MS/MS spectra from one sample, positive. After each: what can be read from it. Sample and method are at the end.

Spectrum(title=1, parent_mz=504.3893, charge_state="1+", collision_energy=30, mz_values=[469.352,461.264,339.289,324.897,131.071,102.129,97.064,88.112,75.044,59.060], intensity_values=[559,932,872,259,1000,307,280,472,320,270], ion=["C27H49O6+ (loss of H2O + NH3)","","C21H39O3+","","C6H11O3+","","C6H9O+","","C3H7O2+",""])
ID: Ion formula C27H54NO7+; adduct and structure open. RT 253 s.

Spectrum(title=2, parent_mz=298.3103, charge_state="1+", collision_energy=30, mz_values=[298.310,256.264,194.931,182.016,87.997], intensity_values=[1000,251,32,34,30], ion=["precursor","C16H34NO+ (loss of C3H6)","","",""])
ID: Ion formula C19H40NO+; adduct and structure open. RT 288 s.

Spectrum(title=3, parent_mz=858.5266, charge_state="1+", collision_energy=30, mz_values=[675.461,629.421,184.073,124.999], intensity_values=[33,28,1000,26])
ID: Ion formula C46H78NNaO10P+; adduct and structure open. Another ion of the same compound would help confirm this. RT 290 s.

Spectrum(title=4, parent_mz=328.3210, charge_state="1+", collision_energy=30, mz_values=[328.322,152.064,88.112,62.060], intensity_values=[543,388,439,1000], ion=["precursor","","C5H14N+","C2H8NO+"])
ID: Ion formula C20H42NO2+; adduct and structure open. RT 294 s.
Chance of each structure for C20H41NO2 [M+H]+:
NAE 18:0, CCCCCCCCCCCCCCCCCC(=O)NCCO (0.26)
other (0.74)

Spectrum(title=5, parent_mz=383.3308, charge_state="1+", collision_energy=30, mz_values=[383.331,375.102,365.321,109.100], intensity_values=[1000,201,429,239], ion=["precursor","","C27H41+ (loss of H2O)","C8H13+"])
ID: Ion formula C27H43O+; adduct and structure open. RT 331 s.
Chance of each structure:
cholesta-5,7-dien-3beta,25-diol, CC(CCCC(C)(C)O)C1CCC2C3=CC=C4CC(O)CCC4(C)C3CCC21C as [M+H-H2O]+ (0.18)
CC(C)=CCCC(C)C1CC=C2C3=C(CCC21C)C1(C)CCC(O)CC1CC3 as [M+H]+ (0.05)
CC(CC1CCCC1)C1CCC2C3=CC=C4CC(O)CCC4(C)C3CCC21C as [M+H]+ (0.05)
other (0.72)

Spectrum(title=6, parent_mz=489.3129, charge_state="1+", collision_energy=30, mz_values=[455.725,433.908,433.251,398.856,377.187,321.125,265.061,252.110,96.966,59.060], intensity_values=[50,55,251,47,1000,313,54,49,47,74], ion=["","","","","C21H30O4P+","C17H22O4P+","","","",""])
ID: C29H46O4P+; most likely C29H45O4P as [M+H]+. No structure assigned. RT 361 s.
Chance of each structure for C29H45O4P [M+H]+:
bis(2,4-ditert-butylphenyl) methyl phosphate, COP(=O)(Oc1ccc(C(C)(C)C)cc1C(C)(C)C)Oc1ccc(C(C)(C)C)cc1C(C)(C)C (0.37)
other (0.63)

Spectrum(title=7, parent_mz=319.3358, charge_state="1+", collision_energy=30, mz_values=[319.335,123.117,111.116,109.101,97.102,97.065,95.086,81.070], intensity_values=[753,473,313,635,338,246,1000,967], ion=["precursor","C9H15+","C8H15+","C8H13+","C7H13+","","C7H11+","C6H9+"])
ID: Ion formula C23H43+; adduct and structure open. RT 377 s.

Spectrum(title=8, parent_mz=383.1678, charge_state="1+", collision_energy=30, mz_values=[365.318,123.116,123.080,85.101,71.090,71.085,57.070], intensity_values=[608,393,477,644,386,630,1000], ion=["","C9H15+","C8H11O+","C6H13+","","C5H11+","C4H9+"])
ID: Ion formula C17H28NaO8+; adduct and structure open. Another ion of the same compound would help confirm this. RT 382 s.

Spectrum(title=9, parent_mz=758.4756, charge_state="1+", collision_energy=30, mz_values=[617.448,333.243,184.073,133.102,119.085,105.069,95.085,93.070,91.054,81.070], intensity_values=[694,202,1000,195,230,254,240,229,317,219], ion=["","C21H33O3+","C5H15NO4P+","C10H13+","C9H11+","C8H9+","C7H11+","C7H9+","C7H7+","C6H9+"])
ID: Ion formula C43H69NO8P+; adduct and structure open. Likely class: Glycerophospholipids. RT 385 s.

Spectrum(title=10, parent_mz=538.3863, charge_state="1+", collision_energy=30, mz_values=[398.372,397.367,152.875,62.060], intensity_values=[112,1000,87,93], ion=["","C25H49O3+","","C2H8NO+"])
ID: Ion formula C27H57NO7P+; adduct and structure open. Likely class: Glycerophospholipids. RT 391 s.

Spectrum(title=11, parent_mz=383.3306, charge_state="1+", collision_energy=30, mz_values=[383.329,123.117,111.117,109.101,97.101,95.085,83.086,81.070,71.086,57.070], intensity_values=[298,388,334,732,545,1000,560,402,254,277], ion=["precursor","C9H15+","C8H15+","C8H13+","C7H13+","C7H11+","C6H11+","C6H9+","C5H11+","C4H9+"])
ID: Ion formula probably C27H43O+. RT 398 s.

Spectrum(title=12, parent_mz=470.4200, charge_state="1+", collision_energy=30, mz_values=[270.243,131.031,98.005,77.931,51.025], intensity_values=[1000,209,235,199,219], ion=["C16H32NO2+","","","",""])
ID: Ion formula C28H56NO4+; adduct and structure open. RT 408 s.

Spectrum(title=13, parent_mz=726.5070, charge_state="1+", collision_energy=30, mz_values=[184.073,86.096], intensity_values=[1000,23], ion=["C5H15NO4P+",""])
ID: C40H73NO8P+; most likely C40H72NO8P as [M+H]+. No structure assigned. RT 409 s.

Spectrum(title=14, parent_mz=384.3835, charge_state="1+", collision_energy=30, mz_values=[384.383,366.371,284.294,123.041,100.112,88.112], intensity_values=[351,184,440,61,1000,93], ion=["precursor","","C18H38NO+","","C6H14N+","C5H14N+"])
ID: C24H50NO2+; most likely C24H49NO2 as [M+H]+. No structure assigned. RT 412 s.

Spectrum(title=15, parent_mz=808.5480, charge_state="1+", collision_energy=30, mz_values=[808.558,625.480,381.210,184.073,125.000,86.096], intensity_values=[25,45,21,1000,34,52], ion=["","","","","","C5H12N+"])
ID: Ion formula C43H80NNaO9P+; adduct and structure open. Another ion of the same compound would help confirm this. RT 413 s.

Spectrum(title=16, parent_mz=446.3628, charge_state="1+", collision_energy=30, mz_values=[446.364,386.341,130.024,104.061,88.112], intensity_values=[307,1000,67,68,151], ion=["precursor","C26H44NO+ (loss of C2H4O2)","","","C5H14N+"])
ID: Ion formula C28H48NO3+; adduct and structure open. RT 418 s.

Spectrum(title=17, parent_mz=661.5276, charge_state="1+", collision_energy=30, mz_values=[537.284,354.024,219.850,184.073,130.008], intensity_values=[129,128,135,1000,112], ion=["","","","C5H15NO4P+",""])
ID: [M+H]+ of SM 31:1;O2, C36H73N2O6P (rule-based lipid annotation). Only the total of carbons and double bonds is known. RT 422 s.

Spectrum(title=18, parent_mz=427.3780, charge_state="1+", collision_energy=30, mz_values=[368.325,111.117,97.101,83.086], intensity_values=[584,779,1000,538], ion=["","C8H15+","C7H13+","C6H11+"])
ID: Ion formula C26H51O4+; adduct and structure open. Likely class: Fatty Acyls. RT 435 s.
Chance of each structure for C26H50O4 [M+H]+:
2-(acetyloxy)tetracosanoic acid, CCCCCCCCCCCCCCCCCCCCCCC(OC(C)=O)C(=O)O (0.08)
CCCCCCCCCCCCCCCC(=O)OC(CCCCCCCC)C(=O)O (in silico) (0.05)
Diethyl docosanedioate, CCOC(=O)CCCCCCCCCCCCCCCCCCCCC(=O)OCC (0.05)
2-butanoyloxydocosanoic acid, CCCCCCCCCCCCCCCCCCCCC(OC(=O)CCC)C(=O)O (0.04)
other (0.78)

Spectrum(title=19, parent_mz=874.5441, charge_state="1+", collision_energy=30, mz_values=[825.714,637.252,597.489,398.257,313.274,184.074,167.886,109.095], intensity_values=[237,269,1000,261,470,479,283,245], ion=["","","C42H63NO+•","C22H39O4P+•","C19H37O3+","","",""])
ID: Formula only (level 4): ion C45H81NO13P+; adduct uncertain. RT 443 s.

Spectrum(title=20, parent_mz=371.3056, charge_state="1+", collision_energy=30, mz_values=[133.076,129.055,111.044,102.943,101.059,88.111], intensity_values=[1000,52,23,24,21,30], ion=["C8H9N2+","","","","",""])
ID: C24H39N2O+; most likely C24H38N2O as [M+H]+. No structure assigned. RT 447 s.

Spectrum(title=21, parent_mz=722.4749, charge_state="1+", collision_energy=30, mz_values=[581.455,297.243,271.306,184.074,145.102,143.839,133.101,121.102,109.101,107.085], intensity_values=[1000,568,88,123,116,101,111,154,116,103], ion=["C38H61O4+","C18H33O3+","","C5H15NO4P+","C11H13+","","C10H13+","C9H13+","C8H13+","C8H11+"])
ID: Ion formula C40H69NO8P+; adduct and structure open. RT 451 s.

Spectrum(title=22, parent_mz=782.4730, charge_state="1+", collision_energy=30, mz_values=[739.434,641.448,187.081,186.078,185.077,184.073,164.008,120.966,117.887,86.096], intensity_values=[45,223,50,296,340,1000,162,96,33,77], ion=["","","","","","","C2H8NNaO4P+","","","C5H12N+"])
ID: Ion formula C43H70NNaO8P+; adduct and structure open. Another ion of the same compound would help confirm this. RT 452 s.

Spectrum(title=23, parent_mz=816.5535, charge_state="1+", collision_energy=30, mz_values=[184.073,125.000,86.096], intensity_values=[1000,20,39], ion=["C5H15NO4P+","",""])
ID: Ion formula probably C47H79NO8P+. RT 456 s.

Spectrum(title=24, parent_mz=678.5078, charge_state="1+", collision_energy=30, mz_values=[216.123,184.093,184.073,123.117], intensity_values=[43,64,1000,49], ion=["C10H18NO4+","","C5H15NO4P+","C9H15+"])
ID: [M+H]+ of PC 28:0, C36H72NO8P. RT 460 s.

Spectrum(title=25, parent_mz=670.4677, charge_state="1+", collision_energy=30, mz_values=[133.065,129.055,119.085,111.044], intensity_values=[20,30,1000,28], ion=["","","C9H11+",""])
ID: Ion formula probably C40H64NO7+. RT 470 s.

Spectrum(title=26, parent_mz=738.5067, charge_state="1+", collision_energy=30, mz_values=[738.505,679.431,569.460,556.455,555.439,533.453,457.499,285.246,146.982,86.096], intensity_values=[243,433,271,203,726,195,221,293,1000,216], ion=["precursor","C36H65NaO8P+ (loss of C3H9N)","","","","C32H62NaO4+","","C20H31N+•","C2H5NaO4P+","C5H12N+"])
ID: Ion formula probably C39H74NNaO8P+. RT 470 s.

Spectrum(title=27, parent_mz=750.5037, charge_state="1+", collision_energy=30, mz_values=[750.507,692.441,691.431,568.437,567.437,564.822,545.459,184.074,146.982,86.096], intensity_values=[149,98,308,95,1000,86,130,110,694,150], ion=["precursor","","C37H65NaO8P+ (loss of C3H9N)","","","","C38H59NO+•","","C2H5NaO4P+","C5H12N+"])
ID: C40H74NNaO8P+; most likely C40H74NO8P as [M+Na]+. No structure assigned. RT 475 s.

Spectrum(title=28, parent_mz=710.4755, charge_state="1+", collision_energy=30, mz_values=[569.456,285.242,201.164,184.073,131.086,123.117,109.101,95.085,93.070,81.070], intensity_values=[1000,669,90,136,137,110,102,157,114,85], ion=["C37H61O4+","C17H33O3+","C15H21+","C5H15NO4P+","C10H11+","C9H15+","C8H13+","C7H11+","C7H9+","C6H9+"])
ID: Ion formula C39H69NO8P+; adduct and structure open. Likely class: Glycerophospholipids. RT 480 s.

Spectrum(title=29, parent_mz=736.4920, charge_state="1+", collision_energy=30, mz_values=[596.479,595.471,311.258,237.219,184.072,121.101,119.085,95.085,93.070,81.070], intensity_values=[132,1000,838,127,120,193,142,176,129,151], ion=["C35H67NO4P+","C39H63O4+","C19H35O3+","","C5H15NO4P+","C9H13+","C9H11+","C7H11+","C7H9+","C6H9+"])
ID: Ion formula C41H71NO8P+; adduct and structure open. Likely class: Glycerophospholipids. RT 488 s.

Spectrum(title=30, parent_mz=704.5224, charge_state="1+", collision_energy=30, mz_values=[184.073,86.096], intensity_values=[1000,24], ion=["C5H15NO4P+",""])
ID: C38H75NO8P+; most likely C38H74NO8P as [M+H]+. No structure assigned. RT 508 s.

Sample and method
Acquired on: Thermo Orbitrap ID-X Tribrid
This injection: method: positive mode lipidomics, C18; run type: pooled QC; chromatography: Reversed phase; Thermo Accucore Vanquish C18+ UHPLC (100 x 2.1mm, 1.5um); material: Worms
Dataset: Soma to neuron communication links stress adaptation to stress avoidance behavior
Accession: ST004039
